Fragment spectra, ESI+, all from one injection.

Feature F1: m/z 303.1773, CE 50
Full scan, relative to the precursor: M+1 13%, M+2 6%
++++ (over 50%): 70.065 [C4H8N+]
++ (5 to 20%): 60.056, 89.070 [C3H9N2O+], 95.061 [C5H7N2+], 112.087 [C5H10N3+], 115.087 [C5H11N2O+], 173.092 [C7H13N2O3+], 175.119 [C6H15N4O2+], 211.119 [C9H15N4O2+ (loss of C2H8N2O2)], 215.115 [C8H15N4O3+ (loss of C3H8N2O)], 246.155 [C9H20N5O3+ (loss of C2H3NO)], 303.178 [C11H23N6O4+ (precursor)]
+ (up to 5%): 71.049 [C4H7O+], 84.081 [C5H10N+], 116.970, 172.108, 287.136
-> Ion formula C11H23N6O4+; adduct and structure open. Likely class: Polypeptides. Confidence 0.98. RT = 14.6 min

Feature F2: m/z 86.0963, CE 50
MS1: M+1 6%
++++ (over 50%): 86.096 [C5H12N+ (precursor)]
+++ (20 to 50%): 44.049 [C2H6N+ (loss of C3H6)]
++ (5 to 20%): 41.039 [C3H5+ (loss of C2H7N)], 43.054 [C3H7+ (loss of C2H5N)], 69.070 [C5H9+ (loss of NH3)]
+ (up to 5%): 42.034 [C2H4N+ (loss of C3H8)], 57.057, 58.065, 69.033
-> Ion formula C5H12N+; adduct and structure open. Confidence 1.00. RT = 14.6 min

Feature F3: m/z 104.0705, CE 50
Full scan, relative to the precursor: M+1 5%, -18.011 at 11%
++++ (over 50%): 60.044 [C2H6NO+ (loss of C2H4O)]
++ (5 to 20%): 42.034 [C2H4N+ (loss of C2H6O2)], 53.079, 60.013, 88.040 [C3H6NO2+ (loss of CH4)]
-> Ion formula C4H10NO2+; adduct and structure open. Confidence 0.99. RT = 14.6 min

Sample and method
Species: Escherichia coli
MS platform: Thermo Orbitrap Exploris 240
Strain: clinical isolate
Dose: 4x MIC
Material: culture supernatant
Time: 2 h
Data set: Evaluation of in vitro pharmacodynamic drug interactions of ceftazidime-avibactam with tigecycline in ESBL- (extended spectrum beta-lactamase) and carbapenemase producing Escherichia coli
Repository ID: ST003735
